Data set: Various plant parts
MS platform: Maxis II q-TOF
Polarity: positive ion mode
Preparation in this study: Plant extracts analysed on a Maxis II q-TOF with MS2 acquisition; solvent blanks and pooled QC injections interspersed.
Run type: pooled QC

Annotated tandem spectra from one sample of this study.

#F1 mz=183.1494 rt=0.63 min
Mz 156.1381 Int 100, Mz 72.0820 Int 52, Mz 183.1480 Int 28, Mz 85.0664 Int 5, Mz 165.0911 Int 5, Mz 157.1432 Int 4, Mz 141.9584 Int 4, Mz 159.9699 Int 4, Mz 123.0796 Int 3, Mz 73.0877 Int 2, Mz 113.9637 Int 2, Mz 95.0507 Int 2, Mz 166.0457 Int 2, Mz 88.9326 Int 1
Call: Likely formula C10H18N2O ([M+H]+, ion C10H19N2O+).
Annotated peaks: 72.0820: C4H10N+; 85.0664: C5H9O+ loss of C5H10N2; 156.1381: C9H18NO+ loss of HCN; 183.1480: C10H19N2O+ (precursor)

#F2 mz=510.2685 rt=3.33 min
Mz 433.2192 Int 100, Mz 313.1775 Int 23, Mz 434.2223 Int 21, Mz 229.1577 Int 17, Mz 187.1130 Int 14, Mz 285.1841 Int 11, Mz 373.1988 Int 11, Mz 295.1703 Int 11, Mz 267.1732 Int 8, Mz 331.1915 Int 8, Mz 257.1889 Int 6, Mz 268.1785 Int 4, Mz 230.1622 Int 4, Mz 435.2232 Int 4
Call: Likely formula C26H36O9 ([M+NH4]+, ion C26H40NO9+).
Annotated peaks: 187.1130: C13H15O+; 229.1577: C16H21O+; 257.1889: C18H25O+; 267.1732: C19H23O+; 285.1841: C19H25O2+; 313.1775: C20H25O3+; 331.1915: C20H27O4+; 373.1988: C22H29O5+; 433.2192: C24H33O7+ loss of C2H7NO2

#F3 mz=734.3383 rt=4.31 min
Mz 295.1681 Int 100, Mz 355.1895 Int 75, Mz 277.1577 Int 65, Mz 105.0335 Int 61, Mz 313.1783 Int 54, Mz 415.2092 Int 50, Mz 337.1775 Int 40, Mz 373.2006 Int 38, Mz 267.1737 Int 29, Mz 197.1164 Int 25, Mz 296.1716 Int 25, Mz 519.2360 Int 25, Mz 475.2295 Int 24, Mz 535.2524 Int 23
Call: The ion is C37H52NO14+.
Annotated peaks: 105.0335: C7H5O+; 197.1164: C11H17O3+; 267.1737: C19H23O+; 277.1577: C20H21O+; 295.1681: C20H23O2+; 313.1783: C20H25O3+; 337.1775: C22H25O3+; 355.1895: C22H27O4+; 373.2006: C22H29O5+; 415.2092: C24H31O6+; 475.2295: C26H35O8+; 535.2524: C28H39O10+

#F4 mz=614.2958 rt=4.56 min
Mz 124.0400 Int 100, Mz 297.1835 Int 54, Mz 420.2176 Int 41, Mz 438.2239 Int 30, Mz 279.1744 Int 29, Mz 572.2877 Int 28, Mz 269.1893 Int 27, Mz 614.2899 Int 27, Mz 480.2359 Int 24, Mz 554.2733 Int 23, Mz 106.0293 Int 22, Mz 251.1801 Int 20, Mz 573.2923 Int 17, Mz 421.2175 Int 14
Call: The ion is C33H44NO10+.
Annotated peaks: 106.0293: C6H4NO+; 124.0400: C6H6NO2+; 251.1801: C19H23+; 269.1893: C19H25O+; 279.1744: C20H23O+; 297.1835: C20H25O2+; 480.2359: C28H34NO6+; 554.2733: C31H40NO8+ loss of C2H4O2; 572.2877: C31H42NO9+ loss of C2H2O; 614.2899: C33H44NO10+ (precursor)

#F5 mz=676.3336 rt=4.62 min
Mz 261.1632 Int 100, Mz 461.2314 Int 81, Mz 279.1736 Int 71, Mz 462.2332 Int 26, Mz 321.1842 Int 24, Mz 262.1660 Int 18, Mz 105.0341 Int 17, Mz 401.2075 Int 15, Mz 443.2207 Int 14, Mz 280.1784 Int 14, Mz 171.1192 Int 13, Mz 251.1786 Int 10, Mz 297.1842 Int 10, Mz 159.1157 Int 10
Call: Likely formula C35H46O12 ([M+NH4]+, ion C35H50NO12+).
Annotated peaks: 105.0341: C7H5O+; 159.1157: C12H15+; 251.1786: C19H23+; 261.1632: C20H21+; 279.1736: C20H23O+; 297.1842: C20H25O2+; 321.1842: C22H25O2+

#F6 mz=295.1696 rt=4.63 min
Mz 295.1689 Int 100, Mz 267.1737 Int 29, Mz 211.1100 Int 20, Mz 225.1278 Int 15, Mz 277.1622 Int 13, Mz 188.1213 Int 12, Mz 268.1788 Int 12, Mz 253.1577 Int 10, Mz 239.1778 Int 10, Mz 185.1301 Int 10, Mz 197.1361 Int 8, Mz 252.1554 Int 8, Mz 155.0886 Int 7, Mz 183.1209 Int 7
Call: The ion is C20H23O2+.
Annotated peaks: 185.1301: C14H17+; 211.1100: C15H15O+ loss of C5H8O; 225.1278: C16H17O+ loss of C4H6O; 239.1778: C18H23+ loss of C2O2; 253.1577: C18H21O+ loss of C2H2O; 267.1737: C19H23O+ loss of CO; 295.1689: C20H23O2+ (precursor)

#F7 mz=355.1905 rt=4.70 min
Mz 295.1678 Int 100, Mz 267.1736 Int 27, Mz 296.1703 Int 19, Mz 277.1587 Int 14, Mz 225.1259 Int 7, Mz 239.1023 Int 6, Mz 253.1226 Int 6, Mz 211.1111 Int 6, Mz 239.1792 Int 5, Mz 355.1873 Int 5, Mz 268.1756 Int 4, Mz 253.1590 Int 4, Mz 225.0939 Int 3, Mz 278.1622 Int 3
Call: The ion is C22H27O4+.
Annotated peaks: 211.1111: C15H15O+; 225.1259: C16H17O+; 239.1792: C18H23+; 253.1226: C17H17O2+; 267.1736: C19H23O+ loss of C3H4O3; 277.1587: C20H21O+ loss of C2H6O3; 295.1678: C20H23O2+ loss of C2H4O2; 355.1873: C22H27O4+ (precursor)

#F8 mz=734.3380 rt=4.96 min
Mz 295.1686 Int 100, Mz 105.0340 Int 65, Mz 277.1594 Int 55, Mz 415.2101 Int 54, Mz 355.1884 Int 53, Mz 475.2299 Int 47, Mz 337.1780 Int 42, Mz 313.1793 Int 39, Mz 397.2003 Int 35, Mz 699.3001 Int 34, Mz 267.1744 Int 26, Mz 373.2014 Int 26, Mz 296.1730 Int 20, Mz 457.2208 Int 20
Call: Likely formula C37H48O14 ([M+NH4]+, ion C37H52NO14+).
Annotated peaks: 105.0340: C7H5O+; 267.1744: C19H23O+; 277.1594: C20H21O+; 295.1686: C20H23O2+; 313.1793: C20H25O3+; 337.1780: C22H25O3+; 355.1884: C22H27O4+; 373.2014: C22H29O5+; 397.2003: C24H29O5+; 415.2101: C24H31O6+; 457.2208: C26H33O7+; 475.2299: C26H35O8+; 699.3001: C37H47O13+ loss of H2O + NH3

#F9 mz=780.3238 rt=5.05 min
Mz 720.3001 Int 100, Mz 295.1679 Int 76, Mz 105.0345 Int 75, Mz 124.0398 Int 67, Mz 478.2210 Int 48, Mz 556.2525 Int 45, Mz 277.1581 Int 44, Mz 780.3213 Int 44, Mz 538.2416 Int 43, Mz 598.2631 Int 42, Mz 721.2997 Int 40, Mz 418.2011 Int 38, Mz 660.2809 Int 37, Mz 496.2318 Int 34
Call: Likely formula C41H49NO14 ([M+H]+, ion C41H50NO14+).
Annotated peaks: 105.0345: C7H5O+; 124.0398: C6H6NO2+; 277.1581: C20H21O+; 295.1679: C20H23O2+; 418.2011: C26H28NO4+; 478.2210: C28H32NO6+; 496.2318: C28H34NO7+; 538.2416: C30H36NO8+; 660.2809: C37H42NO10+; 720.3001: C39H46NO12+ loss of C2H4O2; 780.3213: C41H50NO14+ (precursor)

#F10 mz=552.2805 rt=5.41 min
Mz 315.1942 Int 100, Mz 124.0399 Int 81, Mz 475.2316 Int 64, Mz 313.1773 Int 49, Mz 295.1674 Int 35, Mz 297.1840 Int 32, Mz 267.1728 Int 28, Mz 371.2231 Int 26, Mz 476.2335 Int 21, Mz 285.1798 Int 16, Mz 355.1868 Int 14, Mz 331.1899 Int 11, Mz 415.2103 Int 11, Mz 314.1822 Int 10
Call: The ion is C28H42NO10+.
Annotated peaks: 267.1728: C19H23O+; 295.1674: C20H23O2+; 297.1840: C20H25O2+; 313.1773: C20H25O3+; 315.1942: C20H27O3+; 331.1899: C20H27O4+; 355.1868: C22H27O4+; 415.2103: C24H31O6+; 475.2316: C26H35O8+ loss of C2H7NO2

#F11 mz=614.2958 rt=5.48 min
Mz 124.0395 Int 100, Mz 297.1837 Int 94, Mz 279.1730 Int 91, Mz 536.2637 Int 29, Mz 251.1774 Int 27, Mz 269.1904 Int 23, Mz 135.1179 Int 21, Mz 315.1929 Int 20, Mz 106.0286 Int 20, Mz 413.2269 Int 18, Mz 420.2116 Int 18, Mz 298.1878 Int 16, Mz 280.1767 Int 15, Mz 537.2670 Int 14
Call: Likely formula C33H43NO10 ([M+H]+, ion C33H44NO10+).
Annotated peaks: 106.0286: C6H4NO+; 124.0395: C6H6NO2+; 135.1179: C10H15+; 251.1774: C19H23+; 269.1904: C19H25O+; 279.1730: C20H23O+; 297.1837: C20H25O2+; 315.1929: C20H27O3+; 413.2269: C25H33O5+; 536.2637: C31H38NO7+ loss of C2H6O3

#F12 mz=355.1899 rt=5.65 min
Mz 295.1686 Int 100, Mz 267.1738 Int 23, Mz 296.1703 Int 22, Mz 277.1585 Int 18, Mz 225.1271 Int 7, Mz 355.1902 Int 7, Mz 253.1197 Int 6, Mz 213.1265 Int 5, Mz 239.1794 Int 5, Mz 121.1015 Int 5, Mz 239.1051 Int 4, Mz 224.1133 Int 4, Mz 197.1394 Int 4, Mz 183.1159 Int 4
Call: The ion is C22H27O4+.
Annotated peaks: 121.1015: C9H13+; 213.1265: C15H17O+; 225.1271: C16H17O+; 239.1051: C16H15O2+; 239.1794: C18H23+; 253.1197: C17H17O2+; 267.1738: C19H23O+ loss of C3H4O3; 277.1585: C20H21O+ loss of C2H6O3; 295.1686: C20H23O2+ loss of C2H4O2; 355.1902: C22H27O4+ (precursor)

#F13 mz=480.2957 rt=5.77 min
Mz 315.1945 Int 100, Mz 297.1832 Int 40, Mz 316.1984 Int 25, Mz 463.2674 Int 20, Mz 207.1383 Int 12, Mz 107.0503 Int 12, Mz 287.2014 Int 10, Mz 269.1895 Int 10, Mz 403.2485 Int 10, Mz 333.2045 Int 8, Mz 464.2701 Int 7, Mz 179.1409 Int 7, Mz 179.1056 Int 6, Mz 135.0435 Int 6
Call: Likely formula C26H38O7 ([M+NH4]+, ion C26H42NO7+). Likely class: Prenol lipids.
Annotated peaks: 107.0503: C7H7O+; 135.0435: C8H7O2+; 179.1056: C11H15O2+; 179.1409: C12H19O+; 207.1383: C13H19O2+; 269.1895: C19H25O+; 287.2014: C19H27O2+; 315.1945: C20H27O3+; 333.2045: C20H29O4+; 403.2485: C24H35O5+ loss of C2H7NO2; 463.2674: C26H39O7+ loss of NH3

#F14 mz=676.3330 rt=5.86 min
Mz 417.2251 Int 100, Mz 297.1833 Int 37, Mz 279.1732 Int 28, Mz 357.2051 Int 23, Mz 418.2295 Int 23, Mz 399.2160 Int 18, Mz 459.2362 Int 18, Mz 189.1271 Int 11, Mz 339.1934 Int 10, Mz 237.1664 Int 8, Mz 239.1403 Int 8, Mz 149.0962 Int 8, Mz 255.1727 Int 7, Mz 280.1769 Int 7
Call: Likely formula C35H46O12 ([M+NH4]+, ion C35H50NO12+).
Annotated peaks: 149.0962: C10H13O+; 189.1271: C13H17O+; 237.1664: C11H25O5+; 239.1403: C17H19O+; 255.1727: C18H23O+; 279.1732: C20H23O+; 297.1833: C20H25O2+; 339.1934: C22H27O3+; 357.2051: C22H29O4+; 399.2160: C24H31O5+; 417.2251: C24H33O6+; 459.2362: C26H35O7+

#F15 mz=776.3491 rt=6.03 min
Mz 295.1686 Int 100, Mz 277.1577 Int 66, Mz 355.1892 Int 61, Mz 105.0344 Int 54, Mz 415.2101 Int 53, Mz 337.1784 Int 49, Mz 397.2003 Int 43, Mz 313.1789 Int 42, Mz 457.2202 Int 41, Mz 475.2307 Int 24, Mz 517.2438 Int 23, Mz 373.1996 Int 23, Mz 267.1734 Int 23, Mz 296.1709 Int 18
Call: Likely formula C39H50O15 ([M+NH4]+, ion C39H54NO15+).
Annotated peaks: 105.0344: C7H5O+; 267.1734: C19H23O+; 277.1577: C20H21O+; 295.1686: C20H23O2+; 313.1789: C20H25O3+; 337.1784: C22H25O3+; 355.1892: C22H27O4+; 373.1996: C22H29O5+; 397.2003: C24H29O5+; 415.2101: C24H31O6+; 457.2202: C26H33O7+; 475.2307: C26H35O8+

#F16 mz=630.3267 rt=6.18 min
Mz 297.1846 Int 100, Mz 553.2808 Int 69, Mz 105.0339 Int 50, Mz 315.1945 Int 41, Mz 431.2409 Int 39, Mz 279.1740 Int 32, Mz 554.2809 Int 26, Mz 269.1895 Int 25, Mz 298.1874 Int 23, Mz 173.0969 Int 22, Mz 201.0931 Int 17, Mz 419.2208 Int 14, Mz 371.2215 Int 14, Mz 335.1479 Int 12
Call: Likely formula C34H44O10 ([M+NH4]+, ion C34H48NO10+). Likely class: Carboxylic acids and derivatives.
Annotated peaks: 105.0339: C7H5O+; 173.0969: C12H13O+; 269.1895: C19H25O+; 279.1740: C20H23O+; 297.1846: C20H25O2+; 315.1945: C20H27O3+; 335.1479: C18H23O6+; 371.2215: C23H31O4+; 419.2208: C27H31O4+; 431.2409: C25H35O6+; 553.2808: C32H41O8+ loss of C2H7NO2

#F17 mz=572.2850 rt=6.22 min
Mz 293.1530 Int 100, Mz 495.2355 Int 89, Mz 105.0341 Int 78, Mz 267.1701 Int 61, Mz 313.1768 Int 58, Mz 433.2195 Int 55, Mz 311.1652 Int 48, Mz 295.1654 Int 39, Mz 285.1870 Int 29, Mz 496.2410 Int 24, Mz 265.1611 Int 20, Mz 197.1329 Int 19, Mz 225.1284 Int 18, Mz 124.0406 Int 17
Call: The ion is C31H42NO9+.
Annotated peaks: 105.0341: C7H5O+; 197.1329: C15H17+; 225.1284: C16H17O+; 285.1870: C19H25O2+; 293.1530: C20H21O2+; 295.1654: C20H23O2+; 311.1652: C20H23O3+; 313.1768: C20H25O3+; 433.2195: C24H33O7+; 495.2355: C29H35O7+ loss of C2H7NO2

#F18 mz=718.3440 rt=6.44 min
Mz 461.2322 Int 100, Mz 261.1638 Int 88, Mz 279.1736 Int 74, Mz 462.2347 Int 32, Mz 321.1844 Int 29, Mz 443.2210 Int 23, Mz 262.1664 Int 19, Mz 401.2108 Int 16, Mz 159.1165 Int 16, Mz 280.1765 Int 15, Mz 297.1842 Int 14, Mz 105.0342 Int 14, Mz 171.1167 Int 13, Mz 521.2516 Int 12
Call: Likely formula C37H48O13 ([M+NH4]+, ion C37H52NO13+). Likely class: Prenol lipids.
Annotated peaks: 105.0342: C7H5O+; 159.1165: C12H15+; 171.1167: C13H15+; 261.1638: C20H21+; 279.1736: C20H23O+; 297.1842: C20H25O2+; 321.1844: C22H25O2+; 401.2108: C27H29O3+; 521.2516: C31H37O7+

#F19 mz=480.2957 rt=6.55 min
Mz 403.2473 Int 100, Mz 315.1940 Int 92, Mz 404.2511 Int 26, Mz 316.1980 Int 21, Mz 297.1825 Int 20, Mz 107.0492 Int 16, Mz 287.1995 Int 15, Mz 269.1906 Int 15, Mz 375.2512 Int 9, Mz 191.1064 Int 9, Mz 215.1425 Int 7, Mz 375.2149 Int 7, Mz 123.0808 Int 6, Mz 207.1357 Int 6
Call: Likely formula C26H38O7 ([M+NH4]+, ion C26H42NO7+).
Annotated peaks: 107.0492: C7H7O+; 123.0808: C8H11O+; 191.1064: C12H15O2+; 207.1357: C13H19O2+; 215.1425: C15H19O+; 269.1906: C19H25O+; 287.1995: C19H27O2+; 315.1940: C20H27O3+; 375.2149: C22H31O5+; 375.2512: C23H35O4+; 403.2473: C24H35O5+ loss of C2H7NO2

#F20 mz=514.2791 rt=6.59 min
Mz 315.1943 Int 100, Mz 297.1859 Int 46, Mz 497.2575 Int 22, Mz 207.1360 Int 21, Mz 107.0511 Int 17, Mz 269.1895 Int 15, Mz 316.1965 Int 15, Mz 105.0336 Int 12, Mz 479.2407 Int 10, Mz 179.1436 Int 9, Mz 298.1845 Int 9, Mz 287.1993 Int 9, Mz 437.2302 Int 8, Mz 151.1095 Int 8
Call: Likely formula C29H36O7 ([M+NH4]+, ion C29H40NO7+).
Annotated peaks: 105.0336: C7H5O+; 179.1436: C12H19O+; 207.1360: C13H19O2+; 269.1895: C19H25O+; 287.1993: C19H27O2+; 297.1859: C20H25O2+; 298.1845: C12H28NO7+; 315.1943: C20H27O3+; 437.2302: C27H33O5+ loss of C2H7NO2; 479.2407: C29H35O6+ loss of H2O + NH3; 497.2575: C29H37O7+ loss of NH3

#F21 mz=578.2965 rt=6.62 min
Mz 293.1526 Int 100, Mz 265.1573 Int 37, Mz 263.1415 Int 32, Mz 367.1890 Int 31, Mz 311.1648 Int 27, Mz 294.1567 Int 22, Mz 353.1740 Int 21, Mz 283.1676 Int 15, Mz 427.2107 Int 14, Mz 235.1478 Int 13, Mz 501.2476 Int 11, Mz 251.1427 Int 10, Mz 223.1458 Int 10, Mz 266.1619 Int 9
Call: Likely formula C30H40O10 ([M+NH4]+, ion C30H44NO10+). Another ion of the same compound would help confirm this.
Annotated peaks: 223.1458: C17H19+; 235.1478: C18H19+; 251.1427: C18H19O+; 263.1415: C19H19O+; 265.1573: C19H21O+; 283.1676: C19H23O2+; 293.1526: C20H21O2+; 311.1648: C20H23O3+; 353.1740: C22H25O4+; 367.1890: C23H27O4+; 427.2107: C25H31O6+; 501.2476: C28H37O8+ loss of C2H7NO2

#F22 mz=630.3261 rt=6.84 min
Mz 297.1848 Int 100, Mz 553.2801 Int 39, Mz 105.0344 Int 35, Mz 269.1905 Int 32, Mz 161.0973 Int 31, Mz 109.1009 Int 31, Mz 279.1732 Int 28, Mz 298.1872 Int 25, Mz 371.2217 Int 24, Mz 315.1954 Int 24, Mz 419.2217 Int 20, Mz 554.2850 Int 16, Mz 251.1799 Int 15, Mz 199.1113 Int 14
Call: Likely formula C34H44O10 ([M+NH4]+, ion C34H48NO10+).
Annotated peaks: 105.0344: C7H5O+; 109.1009: C8H13+; 161.0973: C11H13O+; 199.1113: C14H15O+; 251.1799: C19H23+; 269.1905: C19H25O+; 279.1732: C20H23O+; 297.1848: C20H25O2+; 315.1954: C20H27O3+; 371.2217: C23H31O4+; 553.2801: C32H41O8+ loss of C2H7NO2

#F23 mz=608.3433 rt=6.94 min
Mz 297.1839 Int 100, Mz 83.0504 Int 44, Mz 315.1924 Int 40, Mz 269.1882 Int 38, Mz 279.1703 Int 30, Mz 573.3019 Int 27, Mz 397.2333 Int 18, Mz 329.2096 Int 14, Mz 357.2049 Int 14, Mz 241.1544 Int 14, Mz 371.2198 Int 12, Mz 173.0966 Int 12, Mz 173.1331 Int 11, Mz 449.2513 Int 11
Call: The ion is C32H50NO10+.
Annotated peaks: 83.0504: C5H7O+; 173.0966: C12H13O+; 173.1331: C13H17+; 269.1882: C19H25O+; 297.1839: C20H25O2+; 315.1924: C20H27O3+; 329.2096: C21H29O3+; 357.2049: C22H29O4+; 371.2198: C23H31O4+; 397.2333: C25H33O4+; 449.2513: C25H37O7+; 573.3019: C32H45O9+ loss of H2O + NH3

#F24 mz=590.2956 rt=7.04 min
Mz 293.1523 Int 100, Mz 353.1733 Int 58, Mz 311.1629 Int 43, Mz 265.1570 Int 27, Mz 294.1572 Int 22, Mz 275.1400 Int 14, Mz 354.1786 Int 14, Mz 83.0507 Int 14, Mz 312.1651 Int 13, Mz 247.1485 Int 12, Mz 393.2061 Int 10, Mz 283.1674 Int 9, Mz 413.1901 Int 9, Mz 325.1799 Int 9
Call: Likely formula C31H40O10 ([M+NH4]+, ion C31H44NO10+). Likely class: Prenol lipids.
Annotated peaks: 83.0507: C5H7O+; 247.1485: C19H19+; 265.1570: C19H21O+; 275.1400: C20H19O+; 283.1674: C19H23O2+; 293.1523: C20H21O2+; 311.1629: C20H23O3+; 325.1799: C21H25O3+; 353.1733: C22H25O4+; 393.2061: C25H29O4+; 413.1901: C24H29O6+

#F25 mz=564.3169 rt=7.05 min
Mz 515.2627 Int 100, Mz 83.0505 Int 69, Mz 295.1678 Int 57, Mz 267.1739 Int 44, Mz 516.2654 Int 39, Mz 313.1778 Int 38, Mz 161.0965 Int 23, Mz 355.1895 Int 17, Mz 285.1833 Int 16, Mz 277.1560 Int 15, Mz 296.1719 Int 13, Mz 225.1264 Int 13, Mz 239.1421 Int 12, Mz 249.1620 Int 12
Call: Likely formula C30H42O9 ([M+NH4]+, ion C30H46NO9+). Likely class: Prenol lipids.
Annotated peaks: 83.0505: C5H7O+; 161.0965: C11H13O+; 225.1264: C16H17O+; 239.1421: C17H19O+; 249.1620: C19H21+; 267.1739: C19H23O+; 277.1560: C20H21O+; 285.1833: C19H25O2+; 295.1678: C20H23O2+; 313.1778: C20H25O3+; 355.1895: C22H27O4+; 515.2627: C29H39O8+ loss of CH7NO
Possible structures for C30H42O9 [M+NH4]+ (probability): CC=C(C)C(=O)OC1C(C)=CC23OC2(CC(C)C3OC(C)=O)C(=O)C(C)C(OC(C)=O)C2C(C1OC)C2(C)C, p=12%; CC=C(C)C(=O)OC1C(C)C(=O)C23CC(C)C(OC(C)=O)C2(C=C(C)C(OC(C)=O)C(OC)C2C1C2(C)C)O3 (in silico), p=5%; none of these, p=83%

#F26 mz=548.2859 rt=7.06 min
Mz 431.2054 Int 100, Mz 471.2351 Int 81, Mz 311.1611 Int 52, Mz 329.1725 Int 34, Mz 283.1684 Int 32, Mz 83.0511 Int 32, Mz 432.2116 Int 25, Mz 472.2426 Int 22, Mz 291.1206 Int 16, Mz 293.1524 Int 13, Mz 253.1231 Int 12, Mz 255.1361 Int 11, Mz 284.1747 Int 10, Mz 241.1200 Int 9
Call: Likely formula C29H38O9 ([M+NH4]+, ion C29H42NO9+).
Annotated peaks: 241.1200: C16H17O2+; 253.1231: C17H17O2+; 255.1361: C17H19O2+; 283.1684: C19H23O2+; 291.1206: C16H19O5+; 293.1524: C20H21O2+; 311.1611: C20H23O3+; 329.1725: C20H25O4+; 431.2054: C24H31O7+; 471.2351: C27H35O7+ loss of C2H7NO2
Possible structures for C29H38O9 [M+NH4]+ (probability): CC=C(C)C(=O)OC1C(OC(C)=O)C(C)=CC23OC2(CC(C)C3=O)C(=O)C(C)C(OC(C)=O)C2C1C2(C)C, p=14%; none of these, p=86%

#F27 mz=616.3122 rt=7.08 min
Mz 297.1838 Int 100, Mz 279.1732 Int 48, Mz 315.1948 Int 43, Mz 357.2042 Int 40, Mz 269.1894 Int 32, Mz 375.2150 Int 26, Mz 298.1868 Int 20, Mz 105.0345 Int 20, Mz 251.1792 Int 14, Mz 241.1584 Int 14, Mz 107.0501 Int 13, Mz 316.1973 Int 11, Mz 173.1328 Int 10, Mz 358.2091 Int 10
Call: Likely formula C33H42O10 ([M+NH4]+, ion C33H46NO10+).
Annotated peaks: 105.0345: C7H5O+; 107.0501: C7H7O+; 173.1328: C13H17+; 241.1584: C17H21O+; 251.1792: C19H23+; 269.1894: C19H25O+; 279.1732: C20H23O+; 297.1838: C20H25O2+; 315.1948: C20H27O3+; 357.2042: C22H29O4+; 375.2150: C22H31O5+

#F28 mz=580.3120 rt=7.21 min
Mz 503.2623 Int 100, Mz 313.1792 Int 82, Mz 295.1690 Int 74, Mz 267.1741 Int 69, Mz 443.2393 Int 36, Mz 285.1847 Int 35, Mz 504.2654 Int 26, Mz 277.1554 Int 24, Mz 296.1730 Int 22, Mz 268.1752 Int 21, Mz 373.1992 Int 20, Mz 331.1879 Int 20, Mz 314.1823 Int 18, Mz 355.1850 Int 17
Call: Likely formula C30H42O10 ([M+NH4]+, ion C30H46NO10+). Likely class: Prenol lipids.
Annotated peaks: 267.1741: C19H23O+; 277.1554: C20H21O+; 285.1847: C19H25O2+; 295.1690: C20H23O2+; 313.1792: C20H25O3+; 331.1879: C20H27O4+; 373.1992: C22H29O5+; 443.2393: C26H35O6+; 503.2623: C28H39O8+ loss of C2H7NO2

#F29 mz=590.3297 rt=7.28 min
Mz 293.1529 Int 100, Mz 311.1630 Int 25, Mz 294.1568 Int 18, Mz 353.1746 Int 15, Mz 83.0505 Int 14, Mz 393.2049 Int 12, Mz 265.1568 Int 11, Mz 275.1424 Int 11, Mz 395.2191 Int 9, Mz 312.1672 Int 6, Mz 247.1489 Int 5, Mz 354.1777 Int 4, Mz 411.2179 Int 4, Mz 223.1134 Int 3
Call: Likely formula C32H44O9 ([M+NH4]+, ion C32H48NO9+). Likely class: Prenol lipids.
Annotated peaks: 83.0505: C5H7O+; 247.1489: C19H19+; 265.1568: C19H21O+; 275.1424: C20H19O+; 293.1529: C20H21O2+; 311.1630: C20H23O3+; 353.1746: C22H25O4+; 395.2191: C25H31O4+

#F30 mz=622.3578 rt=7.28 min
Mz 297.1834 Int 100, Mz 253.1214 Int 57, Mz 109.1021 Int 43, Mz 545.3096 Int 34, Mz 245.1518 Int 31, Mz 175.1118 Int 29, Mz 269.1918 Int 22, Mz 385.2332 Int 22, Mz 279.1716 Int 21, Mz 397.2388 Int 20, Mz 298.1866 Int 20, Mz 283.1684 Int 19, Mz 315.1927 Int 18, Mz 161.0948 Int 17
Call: Likely formula C33H48O10 ([M+NH4]+, ion C33H52NO10+).
Annotated peaks: 109.1021: C8H13+; 161.0948: C11H13O+; 175.1118: C12H15O+; 245.1518: C16H21O2+; 253.1214: C17H17O2+; 269.1918: C19H25O+; 279.1716: C20H23O+; 283.1684: C19H23O2+; 297.1834: C20H25O2+; 315.1927: C20H27O3+; 385.2332: C24H33O4+; 545.3096: C31H45O8+ loss of C2H7NO2

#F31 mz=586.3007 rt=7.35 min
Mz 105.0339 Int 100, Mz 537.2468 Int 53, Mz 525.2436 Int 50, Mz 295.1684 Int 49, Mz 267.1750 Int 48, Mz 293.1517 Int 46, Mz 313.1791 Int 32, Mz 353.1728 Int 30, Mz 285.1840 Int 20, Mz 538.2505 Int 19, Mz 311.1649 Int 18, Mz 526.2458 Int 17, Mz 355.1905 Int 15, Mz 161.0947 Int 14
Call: Likely formula C32H40O9 ([M+NH4]+, ion C32H44NO9+).
Annotated peaks: 105.0339: C7H5O+; 161.0947: C11H13O+; 267.1750: C19H23O+; 285.1840: C19H25O2+; 293.1517: C20H21O2+; 295.1684: C20H23O2+; 311.1649: C20H23O3+; 313.1791: C20H25O3+; 353.1728: C22H25O4+; 355.1905: C22H27O4+; 525.2436: C30H37O8+ loss of C2H7NO; 537.2468: C31H37O8+ loss of CH7NO

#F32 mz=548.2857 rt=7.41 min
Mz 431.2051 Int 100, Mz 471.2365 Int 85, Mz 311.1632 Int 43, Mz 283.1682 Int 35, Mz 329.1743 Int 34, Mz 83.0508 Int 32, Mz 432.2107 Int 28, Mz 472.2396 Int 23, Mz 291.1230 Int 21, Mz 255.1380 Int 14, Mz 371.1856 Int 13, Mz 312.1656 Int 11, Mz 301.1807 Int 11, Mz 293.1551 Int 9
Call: Likely formula C29H38O9 ([M+NH4]+, ion C29H42NO9+).
Annotated peaks: 83.0508: C5H7O+; 255.1380: C17H19O2+; 283.1682: C19H23O2+; 291.1230: C16H19O5+; 293.1551: C20H21O2+; 301.1807: C19H25O3+; 311.1632: C20H23O3+; 329.1743: C20H25O4+; 371.1856: C22H27O5+; 431.2051: C24H31O7+; 471.2365: C27H35O7+ loss of C2H7NO2
Possible structures for C29H38O9 [M+NH4]+ (probability): CC=C(C)C(=O)OC1C(OC(C)=O)C(C)=CC23OC2(CC(C)C3=O)C(=O)C(C)C(OC(C)=O)C2C1C2(C)C, p=14%; none of these, p=86%

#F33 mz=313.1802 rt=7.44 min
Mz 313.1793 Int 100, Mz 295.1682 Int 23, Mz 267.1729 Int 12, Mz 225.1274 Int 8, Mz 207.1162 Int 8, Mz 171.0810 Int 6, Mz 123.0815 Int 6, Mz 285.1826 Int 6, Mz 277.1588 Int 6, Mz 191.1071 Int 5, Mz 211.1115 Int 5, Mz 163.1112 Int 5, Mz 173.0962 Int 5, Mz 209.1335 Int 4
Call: Tentative composition C20H25O3+.
Annotated peaks: 123.0815: C8H11O+; 163.1112: C11H15O+; 171.0810: C12H11O+; 173.0962: C12H13O+; 191.1071: C12H15O2+; 207.1162: C16H15+; 209.1335: C16H17+; 211.1115: C15H15O+; 225.1274: C16H17O+ loss of C4H8O2; 267.1729: C19H23O+ loss of CH2O2; 277.1588: C20H21O+ loss of 2 H2O; 285.1826: C19H25O2+ loss of CO; 295.1682: C20H23O2+ loss of H2O; 313.1793: C20H25O3+ (precursor)
